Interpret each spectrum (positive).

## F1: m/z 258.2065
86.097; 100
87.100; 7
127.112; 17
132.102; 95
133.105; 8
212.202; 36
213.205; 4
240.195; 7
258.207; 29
C14H28NO3+; most likely C14H27NO3 as [M+H]+. No structure assigned. Confidence 1.00. RT 3.8 min.
Fragment ions: 258.207: precursor | 240.195: C14H26NO2+ | 132.102: C6H14NO2+ | 127.112: C8H15O+ | 86.097: C5H12N+
Ranked candidates for C14H27NO3 [M+H]+: Leu-C8:0, CCCCCCCC(=O)NC(CC(C)C)C(=O)O 14% | 3-methyl-2-(octanoylamino)pentanoic acid, CCCCCCCC(=O)NC(C(=O)O)C(C)CC (in silico) 6% | not listed 80%

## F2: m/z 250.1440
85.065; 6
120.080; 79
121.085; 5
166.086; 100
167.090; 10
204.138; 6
Composition C14H20NO3+; not identified further. Class: Carboxylic acids and derivatives. Confidence 1.00. RT 3.0 min.
Fragment ions: 204.138: C13H18NO+ | 166.086: C9H12NO2+ | 120.080: C8H10N+ | 85.065: C5H9O+

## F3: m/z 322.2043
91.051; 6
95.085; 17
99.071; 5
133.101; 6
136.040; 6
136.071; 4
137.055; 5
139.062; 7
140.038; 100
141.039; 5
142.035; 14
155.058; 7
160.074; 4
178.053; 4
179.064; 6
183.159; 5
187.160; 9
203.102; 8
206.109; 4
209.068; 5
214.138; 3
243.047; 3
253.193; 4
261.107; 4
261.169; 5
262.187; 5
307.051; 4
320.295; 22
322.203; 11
C15H32NO4S+; most likely C15H31NO4S as [M+H]+. No structure assigned. Confidence 0.91. RT 3.7 min.
Fragment ions: 322.203: precursor | 178.053: C6H12NO3S+ | 140.038: C3H10NO3S+ | 133.101: C10H13+ | 95.085: C7H11+
Ranked candidates for C15H31NO4S [M+H]+: 2-[dodecanoyl(methyl)amino]ethanesulfonic acid, CCCCCCCCCCCC(=O)N(C)CCS(=O)(=O)O 28% | 3-(dodecanoylamino)propane-1-sulfonic acid, CCCCCCCCCCCC(=O)NCCCS(=O)(=O)O 11% | not listed 61%

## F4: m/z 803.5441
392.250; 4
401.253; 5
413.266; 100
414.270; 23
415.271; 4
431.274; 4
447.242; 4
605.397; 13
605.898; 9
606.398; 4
Composition C48H76NaO8+; not identified further. Confidence 1.00. RT 3.9 min.
Fragment ions: 413.266: C24H38NaO4+ | 401.253: C21H37O7+

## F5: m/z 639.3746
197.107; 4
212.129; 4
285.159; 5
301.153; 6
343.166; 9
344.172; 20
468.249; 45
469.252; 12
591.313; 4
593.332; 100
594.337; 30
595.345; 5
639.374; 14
C35H51N4O7+; most likely C35H50N4O7 as [M+H]+. No structure assigned. Confidence 0.90. RT 2.9 min.
Fragment ions: 639.374: precursor | 593.332: C33H45N4O6+ | 468.249: C26H34N3O5+ | 344.172: C19H24N2O4+• | 343.166: C19H23N2O4+ | 285.159: C17H21N2O2+ | 212.129: C11H18NO3+

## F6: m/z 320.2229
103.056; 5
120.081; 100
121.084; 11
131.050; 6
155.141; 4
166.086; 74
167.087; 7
Neutral formula C19H29NO3 ([M+H]+); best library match Phe-C10:0, SMILES CCCCCCCCCC(=O)NC(Cc1ccccc1)C(=O)O. Regioisomers cannot be ruled out by MS2. RT 4.6 min.
Fragment ions: 166.086: C9H12NO2+ | 120.081: C8H10N+ phenylalanine immonium

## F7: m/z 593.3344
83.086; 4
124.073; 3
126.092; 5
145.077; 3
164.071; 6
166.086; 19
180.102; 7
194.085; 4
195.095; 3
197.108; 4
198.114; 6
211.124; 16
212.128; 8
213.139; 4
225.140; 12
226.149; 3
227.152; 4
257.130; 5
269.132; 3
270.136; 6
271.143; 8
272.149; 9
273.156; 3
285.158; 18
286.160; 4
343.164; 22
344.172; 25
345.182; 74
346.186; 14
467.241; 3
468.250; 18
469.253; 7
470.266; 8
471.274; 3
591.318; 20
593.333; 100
C33H45N4O6+; most likely C33H44N4O6 as [M+H]+. No structure assigned. Class: Tetrapyrroles and derivatives. Confidence 0.90. RT 2.8 min.
Fragment ions: 593.333: precursor | 468.250: C26H34N3O5+ | 345.182: C19H25N2O4+ | 344.172: C19H24N2O4+• | 343.164: C19H23N2O4+ | 273.156: C11H21N4O4+ | 272.149: C13H22NO5+ | 271.143: C16H19N2O2+ | 213.139: C14H17N2+ | 212.128: C11H18NO3+ | 197.108: C13H13N2+ | 180.102: C10H14NO2+ | 166.086: C9H12NO2+ | 164.071: C9H10NO2+ | 145.077: C9H9N2+ | 126.092: C7H12NO+ | 83.086: C6H11+
Ranked candidates for C33H44N4O6 [M+H]+: CCC1=C(C)C(=O)NC1CC1=NC(=Cc2[nH]c(CC3NC(=O)C(CC)C3C)c(C)c2CCC(=O)O)C(CCC(=O)O)=C1C (in silico) 13% | not listed 87%

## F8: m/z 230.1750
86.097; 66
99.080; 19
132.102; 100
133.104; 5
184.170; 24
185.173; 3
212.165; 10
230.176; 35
Composition C12H24NO3+; not identified further. Confidence 1.00. RT 3.2 min.
Fragment ions: 230.176: precursor | 212.165: C12H22NO2+ | 184.170: C11H22NO+ | 132.102: C6H14NO2+ | 99.080: C6H11O+ | 86.097: C5H12N+

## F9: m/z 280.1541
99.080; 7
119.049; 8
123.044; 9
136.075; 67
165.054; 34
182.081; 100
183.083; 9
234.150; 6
[M+H]+ of C15H21NO4; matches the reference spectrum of CCCCCC(=O)NC(Cc1ccc(O)cc1)C(=O)O. RT 2.8 min.
Fragment ions: 234.150: C14H20NO2+ | 182.081: C9H12NO3+ | 165.054: C9H9O3+ | 136.075: C8H10NO+ tyrosine immonium | 123.044: C7H7O2+ | 119.049: C8H7O+ | 99.080: C6H11O+

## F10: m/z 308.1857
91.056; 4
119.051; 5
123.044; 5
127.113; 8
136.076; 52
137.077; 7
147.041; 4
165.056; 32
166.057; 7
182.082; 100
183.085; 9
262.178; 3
C17H25NO4, seen as [M+H]+. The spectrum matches Tyr-C8:0, C(Cc1ccc(O)cc1)(NC(=O)CCCCCCC)C(=O)O (MSI level 2). Isomers are not excluded. RT 3.2 min.
Fragment ions: 136.076: C8H10NO+ tyrosine immonium | 123.044: C7H7O2+

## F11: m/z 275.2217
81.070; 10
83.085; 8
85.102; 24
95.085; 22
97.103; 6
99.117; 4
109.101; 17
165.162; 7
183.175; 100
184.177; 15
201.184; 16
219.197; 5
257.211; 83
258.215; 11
Composition C15H31O4+; not identified further. Confidence 1.00. RT 4.5 min.
Fragment ions: 257.211: C15H29O3+ | 201.184: C12H25O2+ | 183.175: C12H23O+ | 109.101: C8H13+ | 99.117: C7H15+ | 95.085: C7H11+ | 85.102: C6H13+ | 83.085: C6H11+ | 81.070: C6H9+

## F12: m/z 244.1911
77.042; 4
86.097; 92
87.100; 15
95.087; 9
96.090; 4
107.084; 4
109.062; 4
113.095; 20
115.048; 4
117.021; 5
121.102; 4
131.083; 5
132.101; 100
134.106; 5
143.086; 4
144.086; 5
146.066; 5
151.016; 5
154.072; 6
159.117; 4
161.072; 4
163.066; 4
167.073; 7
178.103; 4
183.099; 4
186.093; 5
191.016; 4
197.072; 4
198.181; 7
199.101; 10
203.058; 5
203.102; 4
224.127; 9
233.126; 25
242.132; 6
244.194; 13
C13H26NO3+; most likely C13H25NO3 as [M+H]+. No structure assigned. Class: Carboxylic acids and derivatives. Confidence 0.95. RT 3.5 min.
Fragment ions: 132.101: C6H14NO2+ | 121.102: C9H13+ | 113.095: C7H13O+ | 86.097: C5H12N+
Ranked candidates for C13H25NO3 [M+H]+: 2-(heptanoylamino)hexanoic acid, CCCCCCC(=O)NC(CCCC)C(=O)O 22% | Leu-C7:0, CCCCCCC(=O)NC(CC(C)C)C(=O)O (in silico) 9% | 4-methyl-2-(3-methylhexanoylamino)pentanoic acid, CCCC(C)CC(=O)NC(CC(C)C)C(=O)O 5% | 2-(3,4-dimethylpentanoylamino)-4-methylpentanoic acid, CC(C)CC(NC(=O)CC(C)C(C)C)C(=O)O 4% | 2-(heptanoylamino)-3-methylpentanoic acid, CCCCCCC(=O)NC(C(=O)O)C(C)CC (in silico) 3% | not listed 57%

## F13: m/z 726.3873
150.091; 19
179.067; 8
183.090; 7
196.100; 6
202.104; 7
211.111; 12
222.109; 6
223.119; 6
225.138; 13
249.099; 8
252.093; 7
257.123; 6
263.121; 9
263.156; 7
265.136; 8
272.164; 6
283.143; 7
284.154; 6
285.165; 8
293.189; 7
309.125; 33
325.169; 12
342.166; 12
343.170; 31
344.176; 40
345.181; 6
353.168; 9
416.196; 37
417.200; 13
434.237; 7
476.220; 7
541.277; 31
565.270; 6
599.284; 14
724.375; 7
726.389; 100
Level 4: C39H48FN9O4 | [M+H]+. RT 3.4 min.
Fragment ions: 726.389: precursor | 353.168: C13H21N8O4+ | 342.166: C24H21FN+ | 325.169: C23H21N2+ | 285.165: C19H22FO+ | 284.154: C14H21FN2O3+• | 263.156: C15H20FN2O+ | 257.123: C8H15N7O3+• | 252.093: C15H11FN3+ | 249.099: C8H14FN4O4+ | 225.138: C15H17N2+ | 223.119: C10H15N4O2+ | 222.109: C8H12N7O+ | 211.111: C15H15O+ | 196.100: C8H11FN5+ | 150.091: C9H12NO+

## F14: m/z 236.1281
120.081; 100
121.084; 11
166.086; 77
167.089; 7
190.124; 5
Level 2: Phe-C4:0 | C13H17NO3 | [M+H]+ | CCCC(=O)NC(Cc1ccccc1)C(=O)O. RT 2.9 min.
Fragment ions: 166.086: C9H12NO2+ | 120.081: C8H10N+ phenylalanine immonium

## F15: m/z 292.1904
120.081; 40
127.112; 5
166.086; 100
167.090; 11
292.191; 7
Composition C17H26NO3+; not identified further. Confidence 1.00. RT 3.8 min.
Fragment ions: 292.191: precursor | 166.086: C9H12NO2+ | 127.112: C8H15O+ | 120.081: C8H10N+

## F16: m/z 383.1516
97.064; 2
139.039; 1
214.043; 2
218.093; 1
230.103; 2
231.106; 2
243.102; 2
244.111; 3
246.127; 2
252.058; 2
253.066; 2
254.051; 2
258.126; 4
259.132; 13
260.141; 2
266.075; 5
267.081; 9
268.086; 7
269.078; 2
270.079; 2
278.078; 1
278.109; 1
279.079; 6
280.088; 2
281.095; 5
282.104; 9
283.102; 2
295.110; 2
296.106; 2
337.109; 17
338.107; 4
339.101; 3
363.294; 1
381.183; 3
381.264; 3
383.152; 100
C22H24ClN2O2+; most likely C22H23ClN2O2 as [M+H]+. No structure assigned. Class: Benzazepines. Confidence 0.94. RT 3.3 min.
Fragment ions: 383.152: precursor | 339.101: C20H18ClNO2+• | 338.107: C21H19ClO2+• | 337.109: C20H18ClN2O+ | 296.106: C18H17ClN2+• | 282.104: C18H17ClN+ | 281.095: C18H16ClN+• | 280.088: C18H15ClN+ | 267.081: C17H14ClN+• | 252.058: C16H11ClN+ | 246.127: C18H16N+ | 244.111: C18H14N+ | 243.102: C12H18ClNO2+• | 97.064: C6H9O+

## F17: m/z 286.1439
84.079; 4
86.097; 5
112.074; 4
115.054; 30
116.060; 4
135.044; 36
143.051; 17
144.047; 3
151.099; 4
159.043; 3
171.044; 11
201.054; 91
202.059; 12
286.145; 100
Composition C17H20NO3+; not identified further. Class: Benzodioxoles. Confidence 1.00. RT 3.8 min.
Fragment ions: 286.145: precursor | 201.054: C12H9O3+ | 171.044: C11H7O2+ | 135.044: C8H7O2+ | 115.054: C9H7+ | 86.097: C5H12N+

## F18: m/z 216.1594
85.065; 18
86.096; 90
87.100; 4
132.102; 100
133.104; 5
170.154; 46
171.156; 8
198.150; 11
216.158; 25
C11H22NO3+; most likely C11H21NO3 as [M+H]+. No structure assigned. Confidence 0.99. RT 3.0 min.
Fragment ions: 216.158: precursor | 198.150: C11H20NO2+ | 170.154: C10H20NO+ | 132.102: C6H14NO2+ | 86.096: C5H12N+ | 85.065: C5H9O+
Ranked candidates for C11H21NO3 [M+H]+: 4-methyl-2-(3-methylbutanoylamino)pentanoic acid, CC(C)CC(=O)NC(CC(C)C)C(=O)O (in silico) 5% | 4-methyl-2-(2-methylbutanoylamino)pentanoic acid, CCC(C)C(=O)NC(CC(C)C)C(=O)O 5% | not listed 90%

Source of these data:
Organism or sample type: Homo sapiens
Instrument: maXis
Method: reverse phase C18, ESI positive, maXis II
Clinical group: healthy
Extract: methanol-water (1:1)
Material: feces
Study: twin study
Tags: fecal, NAFLD, twins
